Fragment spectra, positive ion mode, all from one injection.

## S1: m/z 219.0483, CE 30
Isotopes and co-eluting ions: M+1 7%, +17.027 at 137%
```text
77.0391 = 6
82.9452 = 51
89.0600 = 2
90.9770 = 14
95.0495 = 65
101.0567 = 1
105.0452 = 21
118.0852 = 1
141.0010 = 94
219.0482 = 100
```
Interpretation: [M+H]+ of C12H10O2S: Diphenylsulfone, O=S(=O)(c1ccccc1)c1ccccc1. (p = 0.91). tR 8.4 min.
Chance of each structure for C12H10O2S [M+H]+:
- Diphenylsulfone, O=S(=O)(c1ccccc1)c1ccccc1: 0.91
- something else: 0.09
Peak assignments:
- 219.0482 C12H11O2S+ (precursor)
- 141.0010 C6H5O2S+ (loss of C6H6)
- 95.0495 C6H7O+
- 77.0391 C6H5+ phenyl

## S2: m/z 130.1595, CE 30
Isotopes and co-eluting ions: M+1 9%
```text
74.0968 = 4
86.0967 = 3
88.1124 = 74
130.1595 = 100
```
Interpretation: Composition C8H20N+; not identified further. Likely class: Organonitrogen compounds. (p = 1.00). tR 8.4 min.
Peak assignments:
- 130.1595 C8H20N+ (precursor)
- 88.1124 C5H14N+ (loss of C3H6)
- 74.0968 C4H12N+ (loss of C4H8)

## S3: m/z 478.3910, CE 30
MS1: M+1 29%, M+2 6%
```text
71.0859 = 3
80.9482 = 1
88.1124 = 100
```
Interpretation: Composition C29H52NO4+; not identified further. Likely class: Steroids and steroid derivatives. (p = 0.91). tR 8.4 min.
Peak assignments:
- 88.1124 C5H14N+

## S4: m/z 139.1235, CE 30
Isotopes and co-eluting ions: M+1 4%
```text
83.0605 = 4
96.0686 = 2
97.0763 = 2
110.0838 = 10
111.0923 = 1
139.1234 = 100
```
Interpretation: Likely formula C8H14N2 ([M+H]+, ion C8H15N2+). (p = 0.75). tR 8.4 min.
Peak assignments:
- 139.1234 C8H15N2+ (precursor)
- 111.0923 C6H11N2+ (loss of C2H4)
- 97.0763 C5H9N2+ (loss of C3H6)
- 83.0605 C4H7N2+ (loss of C4H8)

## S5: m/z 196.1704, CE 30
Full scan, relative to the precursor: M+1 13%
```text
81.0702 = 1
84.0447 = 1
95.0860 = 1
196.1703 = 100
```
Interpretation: Composition C12H22NO+; not identified further. (p = 1.00). tR 8.4 min.
Peak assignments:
- 196.1703 C12H22NO+ (precursor)
- 95.0860 C7H11+
- 84.0447 C4H6NO+
- 81.0702 C6H9+

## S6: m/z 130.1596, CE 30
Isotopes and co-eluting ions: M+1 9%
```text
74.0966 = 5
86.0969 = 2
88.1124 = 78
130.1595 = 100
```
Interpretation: Composition C8H20N+; not identified further. Likely class: Organonitrogen compounds. (p = 1.00). tR 8.5 min.
Peak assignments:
- 130.1595 C8H20N+ (precursor)
- 88.1124 C5H14N+ (loss of C3H6)
- 74.0966 C4H12N+ (loss of C4H8)

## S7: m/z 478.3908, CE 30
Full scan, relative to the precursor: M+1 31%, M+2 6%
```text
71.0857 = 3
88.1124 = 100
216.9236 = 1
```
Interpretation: Composition C29H52NO4+; not identified further. (p = 0.92). tR 8.5 min.
Peak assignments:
- 88.1124 C5H14N+

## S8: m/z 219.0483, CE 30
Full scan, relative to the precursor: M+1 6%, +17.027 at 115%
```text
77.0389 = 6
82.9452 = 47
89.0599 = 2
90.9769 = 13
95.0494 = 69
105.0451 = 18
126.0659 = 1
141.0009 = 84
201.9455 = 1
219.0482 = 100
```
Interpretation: [M+H]+ of C12H10O2S: Diphenylsulfone, O=S(=O)(c1ccccc1)c1ccccc1. (p = 0.91). tR 8.5 min.
Chance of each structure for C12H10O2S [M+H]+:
- Diphenylsulfone, O=S(=O)(c1ccccc1)c1ccccc1: 0.91
- something else: 0.09
Peak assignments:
- 219.0482 C12H11O2S+ (precursor)
- 141.0009 C6H5O2S+ (loss of C6H6)
- 95.0494 C6H7O+
- 77.0389 C6H5+ phenyl

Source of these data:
Species: Homo sapiens
Instrument: Thermo Q Exactive Plus Orbitrap
Study design: Jejunal lumen fluid was sampled from one human subject at about 30 minute intervals over 8 hours. Metabolite profiles across time give insight into gastrointestinal function, with diet and acetaminophen intake recorded.
Sample metadata: material: jejunum lumen supernatant; method: CSH, positive mode; time: time point 7; factor: Time point 7
Data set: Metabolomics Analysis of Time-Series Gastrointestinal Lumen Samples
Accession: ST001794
